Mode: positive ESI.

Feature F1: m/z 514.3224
**Very strong (60-100%)** 89.0608; 133.0858 [C6H13O3+]; 177.1135 [C11H15NO+•]; 215.1272 [C11H19O4+]; 221.1389 [C10H21O5+]
**Strong (25-60%)** 124.0804; 166.0906; 479.2828 [C23H43O10+]
**Medium (5-25%)** 80.0548; 117.0900 [C6H13O2+]; 134.0880; 144.0788; 146.0948; 168.1131; 188.1034; 199.1238; 210.1168; 259.1568 [C16H21NO2+•]; 265.1601; 309.1945; 391.2383; 514.3155 [C23H48NO11+ precursor]
Annotation: Ion formula C23H48NO11+; adduct and structure open. Confidence 0.95. Eluted at 229 s.

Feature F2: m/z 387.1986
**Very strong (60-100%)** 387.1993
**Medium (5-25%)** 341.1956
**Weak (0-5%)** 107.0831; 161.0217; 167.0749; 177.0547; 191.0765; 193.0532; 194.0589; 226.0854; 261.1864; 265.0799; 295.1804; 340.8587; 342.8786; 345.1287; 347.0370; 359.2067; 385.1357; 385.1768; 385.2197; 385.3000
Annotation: Unknown. Eluted at 279 s.

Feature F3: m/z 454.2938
**Very strong (60-100%)** 313.2741 [C19H37O3+]
**Strong (25-60%)** 454.2962 [C21H45NO7P+ precursor]
**Medium (5-25%)** 216.0605; 282.2798 [C18H36NO+]; 314.2791; 393.2379 [C19H38O6P+]; 436.2822 [C21H43NO6P+]
**Weak (0-5%)** 275.1996; 283.2786; 315.2830; 394.2611; 437.2944
Annotation: Lipid: LPE 16:0 (C21H44NO7P, [M+H]+). Eluted at 349 s.

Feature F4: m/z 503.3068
**Very strong (60-100%)** 89.0595 [C4H9O2+ from *CCOCCO]; 133.0859 [C6H13O3+ from *CCOCCOCCO]; 177.1119 [C8H17O4+ from *CCOCCOCCOCCO]; 503.3066 [C22H47O12+ precursor]
**Medium (5-25%)** 134.0893; 178.1155; 221.1382 [C10H21O5+ from *CCOCCOCCOCCOCCO]; 265.1642 [C12H25O6+ from *CCOCCOCCOCCOCCOCCO]; 459.2801
**Weak (0-5%)** 87.0437 [C4H7O2+]; 90.0636; 131.0703 [C6H11O3+]; 175.0970 [C8H15O4+]; 219.1242; 239.1488 [C10H23O6+ from *OCCOCCOCCOCCOCCO]; 283.1750 [C12H27O7+ from *OCCOCCOCCOCCOCCOCCO]; 309.1913; 327.2010 [C14H31O8+ from *OCCOCCOCCOCCOCCOCCOCCO]; 353.2177; 371.2267; 397.2425; 415.2533
Annotation: [M+H]+ of undecaethylene glycol (C22H46O12); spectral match. OCCOCCOCCOCCOCCOCCOCCOCCOCCOCCOCCO. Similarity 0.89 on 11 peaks. Eluted at 170 s.

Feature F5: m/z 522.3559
**Very strong (60-100%)** 522.3606 [C26H53NO7P+ precursor]
**Strong (25-60%)** 104.1066 [C5H14NO+]; 184.0714
**Medium (5-25%)** 89.0602; 91.0564; 93.0619; 133.1060; 165.0894; 185.0764; 203.1797 [C15H23+]; 204.1819; 221.1304 [C10H22O3P+]; 226.1199 [C8H21NO4P+]; 403.2414; 463.2653; 464.2756 [C22H43NO7P+]; 465.2405; 474.1580; 477.3159; 481.1624; 499.1827; 514.2922
Annotation: Lipid: LPC 18:1 (C26H52NO7P, [M+H]+). The chain is known only by its carbons and double bonds. Eluted at 361 s.

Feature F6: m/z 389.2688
**Very strong (60-100%)** 371.2580 [C24H35O3+]
**Strong (25-60%)** 325.2528 [C23H33O+]; 372.2617
**Medium (5-25%)** 145.1006 [C11H13+]; 147.1166 [C11H15+]; 326.2536; 335.2368 [C24H31O+]; 353.2477 [C24H33O2+]; 354.2500; 389.2667 [C24H37O4+ precursor]
**Weak (0-5%)** 121.1018; 133.0992; 149.0986; 161.1327; 187.1456; 199.1478; 211.1468; 213.1644; 243.1409; 307.2420 [C23H31+]; 336.2423; 373.2664
Annotation: Ion formula C24H37O4+; adduct and structure open. Confidence 1.00. Eluted at 309 s.

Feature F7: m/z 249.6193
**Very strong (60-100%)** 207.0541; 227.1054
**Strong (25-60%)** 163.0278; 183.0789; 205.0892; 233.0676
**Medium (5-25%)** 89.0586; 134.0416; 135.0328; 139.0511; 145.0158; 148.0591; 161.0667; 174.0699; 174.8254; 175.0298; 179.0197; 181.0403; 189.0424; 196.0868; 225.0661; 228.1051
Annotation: Not annotated. Eluted at 165 s.

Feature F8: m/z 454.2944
**Very strong (60-100%)** 313.2718 [C19H37O3+]
**Strong (25-60%)** 314.2773
**Medium (5-25%)** 83.0872; 95.0867; 99.0788; 109.1020; 216.0603; 311.2619; 333.2134; 406.7783; 452.3169; 454.2941 [C21H45NO7P+ precursor]
**Weak (0-5%)** 133.1067; 189.1030; 221.0356; 237.0501; 274.1813; 282.2794 [C18H36NO+]; 313.2328; 393.1923; 442.2327; 451.1952
Annotation: Level 3: LPE 16:0 | C21H44NO7P | [M+H]+. Branching and the place of the chain on the backbone are not determined. Eluted at 343 s.

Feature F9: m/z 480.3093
**Very strong (60-100%)** 339.2867 [C21H39O3+]; 462.2981 [C23H45NO6P+]; 480.3088 [C23H47NO7P+ precursor]
**Strong (25-60%)** 340.2972
**Medium (5-25%)** 87.0476; 115.0559; 117.0556; 133.0887; 139.1138; 165.0887; 216.0589; 265.1144; 265.2531 [C18H33O+]; 308.2943 [C20H38NO+]; 317.2137; 340.2492 [C19H34NO4+]; 341.2935; 366.1005; 421.2375; 453.0518; 470.2565; 473.1906
Annotation: [M+H]+ of LPE 18:1, C23H46NO7P (rule-based lipid annotation). Eluted at 358 s.

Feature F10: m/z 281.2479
**Very strong (60-100%)** 141.1279 [C9H17O+]
**Strong (25-60%)** 123.1168 [C9H15+]; 253.2529 [C17H33O+]
**Medium (5-25%)** 79.0540 [C6H7+]; 81.0691 [C6H9+]; 83.0834; 95.0865; 97.1016 [C7H13+]; 107.0866; 109.1040; 111.1164 [C8H15+]; 133.1006 [C10H13+]; 135.1166 [C10H15+]; 137.0949 [C9H13O+]; 142.1313; 151.1470 [C11H19+]; 161.1339; 169.1640; 245.2240; 254.2565; 263.2372 [C18H31O+]; 281.2463 [C18H33O2+ precursor]
Annotation: Ion formula C18H33O2+; adduct and structure open. Confidence 1.00. Eluted at 397 s.

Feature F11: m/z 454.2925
**Very strong (60-100%)** 313.2719 [C19H37O3+]
**Medium (5-25%)** 87.0419; 99.0814; 108.0367; 124.1215; 135.0875; 171.1427; 175.1159; 216.0812; 227.1391 [C9H24O4P+]; 276.9981; 295.0051; 314.2823; 337.7134; 339.1430; 391.2097; 403.2103; 407.2858; 413.4465; 415.1752; 440.1827; 452.2318
Annotation: [M+H]+ of LPE 16:0, C21H44NO7P (rule-based lipid annotation). Eluted at 344 s.

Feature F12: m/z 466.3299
**Very strong (60-100%)** 466.3303 [C23H49NO6P+ precursor]
**Strong (25-60%)** 294.3152 [C20H40N+]
**Medium (5-25%)** 295.3198; 312.3271 [C20H42NO+]; 448.3190 [C23H47NO5P+]
**Weak (0-5%)** 98.9822; 142.0244; 155.0107 [C3H8O5P+]; 165.0913; 198.0540; 205.1948 [C15H25+]; 206.2024; 313.3256; 314.3321; 392.2989; 407.2448; 423.2903; 424.2968; 449.3121; 450.3336; 463.3017; 464.3093
Annotation: C23H49NO6P+; most likely C23H48NO6P as [M+H]+. No structure assigned. Class: Glycerophospholipids. Confidence 0.93. Eluted at 393 s.
Chance of each structure for C23H48NO6P [M+H]+: CCCCCCCCC=CCCCCCCCCNCCOP(=O)(O)OCC(O)CO (in silico), p=9% | none of these, p=91%

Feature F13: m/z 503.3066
**Very strong (60-100%)** 89.0596 [C4H9O2+ from *CCOCCO]; 133.0860 [C6H13O3+ from *CCOCCOCCO]; 503.3068 [C22H47O12+ precursor]
**Strong (25-60%)** 177.1123 [C8H17O4+ from *CCOCCOCCOCCO]
**Medium (5-25%)** 134.0890; 178.1167; 221.1379 [C10H21O5+ from *CCOCCOCCOCCOCCO]; 265.1636 [C12H25O6+ from *CCOCCOCCOCCOCCOCCO]; 283.1758 [C12H27O7+ from *OCCOCCOCCOCCOCCOCCO]; 309.1901; 415.2538; 459.2805 [C20H43O11+]
**Weak (0-5%)** 87.0440 [C4H7O2+]; 90.0625; 107.0705 [C4H11O3+ from *OCCOCCO]; 131.0708 [C6H11O3+]; 175.0974; 219.1232; 239.1490 [C10H23O6+ from *OCCOCCOCCOCCOCCO]; 327.2032; 353.2187; 371.2280
Annotation: undecaethylene glycol, C22H46O12, [M+H]+, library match (level 2). SMILES OCCOCCOCCOCCOCCOCCOCCOCCOCCOCCOCCO. Belongs to Organic oxygen compounds > Organooxygen compounds. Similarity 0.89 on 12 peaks. Eluted at 168 s.

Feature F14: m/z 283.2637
**Very strong (60-100%)** 247.2411 [C18H31+]; 265.2521 [C18H33O+]
**Strong (25-60%)** 83.0855 [C6H11+]; 85.1009 [C6H13+]; 97.1018 [C7H13+]; 111.0813; 121.1004 [C9H13+]; 125.0969; 135.1173 [C10H15+]; 139.1125; 149.1326 [C11H17+]; 153.1285; 163.1490; 191.1788; 195.1752; 248.2476
**Medium (5-25%)** 95.0859 [C7H11+]; 97.0649 [C6H9O+]; 167.1418 [C11H19O+]; 177.1640; 181.1594 [C12H21O+]; 283.2633 [C18H35O2+ precursor]
Annotation: Ion formula C18H35O2+; adduct and structure open. Confidence 1.00. Eluted at 389 s.

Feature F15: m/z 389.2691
**Very strong (60-100%)** 325.2524 [C23H33O+]; 371.2569 [C24H35O3+]
**Medium (5-25%)** 119.0850 [C9H11+]; 145.1020; 147.1174 [C11H15+]; 149.1301; 165.1294; 211.1494; 243.1373 [C16H19O2+]; 307.2403 [C23H31+]; 317.2289; 335.2349 [C24H31O+]; 353.2480 [C24H33O2+]; 354.2509; 372.2618; 373.2719; 389.2732
**Weak (0-5%)** 121.1000 [C9H13+]; 171.1195; 227.1455; 326.2543; 336.2415
Annotation: Ion formula C24H37O4+; adduct and structure open. Confidence 1.00. Eluted at 307 s.

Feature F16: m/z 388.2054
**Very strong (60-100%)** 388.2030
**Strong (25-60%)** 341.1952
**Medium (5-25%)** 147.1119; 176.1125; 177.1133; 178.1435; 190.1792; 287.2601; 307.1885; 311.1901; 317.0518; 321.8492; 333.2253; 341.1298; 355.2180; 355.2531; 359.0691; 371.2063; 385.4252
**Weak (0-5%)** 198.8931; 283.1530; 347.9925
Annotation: Unknown. Eluted at 278 s.

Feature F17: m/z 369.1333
**Very strong (60-100%)** 177.0544 [C10H9O3+]; 285.1129 [C17H17O4+]; 369.1336 [C21H21O6+ precursor]
**Strong (25-60%)** 145.0286 [C9H5O2+]; 245.0816 [C14H13O4+]
**Medium (5-25%)** 117.0365; 137.0597 [C8H9O2+]; 149.0598 [C9H9O2+]; 151.0408; 151.0766; 161.0587 [C10H9O2+]; 175.0761 [C11H11O2+]; 178.0575; 219.0663; 221.0602 [C15H9O2+]; 225.0900 [C15H13O2+]; 253.0860 [C16H13O3+]; 286.1164
**Weak (0-5%)** 176.0771; 246.0858; 259.0905; 300.1305
Annotation: Level 2: curcumin | C21H20O6 | [M+H]+ | c1cc(O)c(OC)cc1C=CC(=O)CC(=O)C=Cc1ccc(O)c(OC)c1 Could also be COc1ccc(C=CC(=O)CC(=O)C=Cc2cccc(O)c2OC)cc1O. Belongs to Phenylpropanoids and polyketides > Diarylheptanoids. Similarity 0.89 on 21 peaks. Eluted at 306 s.

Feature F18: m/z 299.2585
**Very strong (60-100%)** 299.2584 [C18H35O3+ precursor]
**Strong (25-60%)** 141.1275 [C9H17O+]
**Medium (5-25%)** 81.0697 [C6H9+]; 83.0857 [C6H11+]; 95.0845 [C7H11+]; 97.1012 [C7H13+]; 109.1008 [C8H13+]; 111.1173 [C8H15+]; 123.1163 [C9H15+]; 125.1326 [C9H17+]; 245.2263 [C18H29+]; 253.2534 [C17H33O+]; 263.2371 [C18H31O+]; 281.2484 [C18H33O2+]
**Weak (0-5%)** 107.0848 [C8H11+]; 133.1015 [C10H13+]; 137.1329 [C10H17+]; 179.1433; 181.1603; 235.2413 [C17H31+]; 254.2560; 282.2523
Annotation: Ion formula C18H35O3+; adduct and structure open. Class: Fatty Acyls. Confidence 1.00. Eluted at 398 s.

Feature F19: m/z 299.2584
**Very strong (60-100%)** 299.2586 [C18H35O3+ precursor]
**Strong (25-60%)** 141.1276 [C9H17O+]
**Medium (5-25%)** 83.0849 [C6H11+]; 95.0859 [C7H11+]; 97.1008 [C7H13+]; 111.1170 [C8H15+]; 123.1168 [C9H15+]; 125.1325 [C9H17+]; 245.2258 [C18H29+]; 253.2528 [C17H33O+]; 263.2363 [C18H31O+]; 281.2496
**Weak (0-5%)** 81.0694 [C6H9+]; 107.0845 [C8H11+]; 109.0995; 142.1302; 163.1450; 165.1292; 169.1235; 179.1426; 189.1647; 193.1600
Annotation: Ion formula C18H35O3+; adduct and structure open. Class: Fatty Acyls. Confidence 1.00. Eluted at 397 s.

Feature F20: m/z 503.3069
**Very strong (60-100%)** 89.0595 [C4H9O2+ from *CCOCCO]; 133.0859 [C6H13O3+ from *CCOCCOCCO]; 177.1122 [C8H17O4+ from *CCOCCOCCOCCO]; 503.3066 [C22H47O12+ precursor]
**Medium (5-25%)** 87.0434 [C4H7O2+]; 134.0889; 178.1158; 221.1385 [C10H21O5+ from *CCOCCOCCOCCOCCO]; 265.1650 [C12H25O6+ from *CCOCCOCCOCCOCCOCCO]; 309.1926; 459.2810 [C20H43O11+]
**Weak (0-5%)** 90.0635; 107.0695 [C4H11O3+ from *OCCOCCO]; 131.0705 [C6H11O3+]; 175.0964 [C8H15O4+]; 222.1429; 239.1474 [C10H23O6+ from *OCCOCCOCCOCCOCCO]; 283.1752 [C12H27O7+ from *OCCOCCOCCOCCOCCOCCO]; 327.2014 [C14H31O8+ from *OCCOCCOCCOCCOCCOCCOCCO]; 353.2178; 371.2295; 415.2534
Annotation: [M+H]+ of undecaethylene glycol (C22H46O12); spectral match. OCCOCCOCCOCCOCCOCCOCCOCCOCCOCCOCCO Regioisomers cannot be ruled out by MS2. Class: Organooxygen compounds. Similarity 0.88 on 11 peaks. Eluted at 169 s.

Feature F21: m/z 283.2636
**Very strong (60-100%)** 247.2426 [C18H31+]; 265.2530 [C18H33O+]
**Strong (25-60%)** 83.0856 [C6H11+]; 85.1004 [C6H13+]; 97.1011 [C7H13+]; 121.1007 [C9H13+]; 125.0957 [C8H13O+]; 135.1166 [C10H15+]; 139.1123 [C9H15O+]; 149.1329 [C11H17+]; 153.1283; 163.1481; 167.1431 [C11H19O+]; 181.1588 [C12H21O+]
**Medium (5-25%)** 81.0701 [C6H9+]; 95.0851 [C7H11+]; 97.0639 [C6H9O+]; 111.1166 [C8H15+]; 195.1747 [C13H23O+]; 209.1921; 248.2448; 266.2569
Annotation: Ion formula C18H35O2+; adduct and structure open. Confidence 1.00. Eluted at 387 s.

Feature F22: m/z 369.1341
**Very strong (60-100%)** 177.0543 [C10H9O3+]; 285.1132 [C17H17O4+]; 369.1339 [C21H21O6+ precursor]
**Strong (25-60%)** 145.0283 [C9H5O2+]; 245.0807 [C14H13O4+]
**Medium (5-25%)** 117.0333; 137.0600 [C8H9O2+]; 151.0380 [C8H7O3+]; 151.0748 [C9H11O2+]; 161.0605; 175.0749 [C11H11O2+]; 178.0587; 219.0655 [C12H11O4+]; 253.0867 [C16H13O3+]; 286.1176; 367.3320
**Weak (0-5%)** 146.0378; 149.0605; 220.0696; 225.0902; 259.0976; 299.1262 [C18H19O4+]
Annotation: [M+H]+ of curcumin (C21H20O6); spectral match. COc1cc(C=CC(=O)CC(=O)C=Cc2ccc(O)c(OC)c2)ccc1O Could also be COc1ccc(C=CC(=O)CC(=O)C=Cc2cccc(O)c2OC)cc1O. Belongs to Phenylpropanoids and polyketides > Diarylheptanoids. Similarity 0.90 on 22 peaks. Eluted at 305 s.

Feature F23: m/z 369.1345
**Very strong (60-100%)** 177.0553 [C10H9O3+]; 369.1330 [C21H21O6+ precursor]
**Strong (25-60%)** 145.0281 [C9H5O2+]; 285.1124 [C17H17O4+]
**Medium (5-25%)** 136.0518; 149.0598 [C9H9O2+]; 151.0404; 151.0766; 161.0588 [C10H9O2+]; 175.0774; 178.0606; 219.0633; 225.0911 [C15H13O2+]; 245.0802 [C14H13O4+]; 253.0847 [C16H13O3+]; 286.1155
**Weak (0-5%)** 117.0349; 134.0389; 146.0320; 203.0693 [C12H11O3+]; 246.0833; 299.1287 [C18H19O4+]
Annotation: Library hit: curcumin; C21H20O6; [M+H]+; COc1cc(C=CC(=O)CC(=O)C=Cc2ccc(O)c(OC)c2)ccc1O. Alternative with the same formula: COc1cc(C=CC(=O)C=C(O)C=Cc2ccc(O)c(OC)c2)ccc1O. (Phenylpropanoids and polyketides > Diarylheptanoids). Eluted at 304 s.

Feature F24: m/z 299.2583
**Very strong (60-100%)** 299.2575 [C18H35O3+ precursor]
**Strong (25-60%)** 109.1000 [C8H13+]; 253.2522 [C17H33O+]
**Medium (5-25%)** 81.0697 [C6H9+]; 83.0864 [C6H11+]; 95.0862 [C7H11+]; 97.1000 [C7H13+]; 99.0856; 111.0968; 111.1145; 119.0907; 121.1013 [C9H13+]; 133.1029; 135.1156 [C10H15+]; 137.1336; 161.1297; 164.9920; 166.1749; 181.1544; 235.2490; 263.2368 [C18H31O+]; 281.2465 [C18H33O2+]
Annotation: Ion formula C18H35O3+; adduct and structure open. Confidence 1.00. Eluted at 392 s.
Chance of each structure for C18H34O3 [M+H]+: FA 18:1+1O, CCCCCCCCC1OC1CCCCCCCC(=O)O, p=10% | none of these, p=90%

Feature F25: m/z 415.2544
**Very strong (60-100%)** 89.0596 [C4H9O2+ from *CCOCCO]; 133.0859 [C6H13O3+ from *CCOCCOCCO]; 415.2542 [C18H39O10+ precursor]
**Strong (25-60%)** 177.1123 [C8H17O4+ from *CCOCCOCCOCCO]
**Medium (5-25%)** 134.0884; 221.1386 [C10H21O5+ from *CCOCCOCCOCCOCCO]; 265.1647 [C12H25O6+ from *CCOCCOCCOCCOCCOCCO]; 327.2030; 371.2262 [C16H35O9+]
**Weak (0-5%)** 87.0438 [C4H7O2+]; 90.0629; 107.0707 [C4H11O3+ from *OCCOCCO]; 131.0708 [C6H11O3+]; 175.0971 [C8H15O4+]; 178.1159; 239.1512; 283.1760 [C12H27O7+ from *OCCOCCOCCOCCOCCOCCO]; 309.1924
Annotation: Neutral formula C18H38O10 ([M+H]+); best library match Nonaethylene glycol, SMILES OCCOCCOCCOCCOCCOCCOCCOCCOCCO. (Organooxygen compounds). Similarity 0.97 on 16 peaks. Eluted at 159 s.

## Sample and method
Organism or sample type: Homo sapiens
Mass spectrometer: maXis impact HD
Study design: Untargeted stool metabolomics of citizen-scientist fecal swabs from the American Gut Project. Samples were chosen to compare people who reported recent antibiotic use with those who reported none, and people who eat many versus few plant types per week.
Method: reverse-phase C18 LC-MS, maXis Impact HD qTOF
Extract: 90% ethanol-water
Material: stool (fecal swab)
Data set: American Gut Phase 1 - Metabolomics
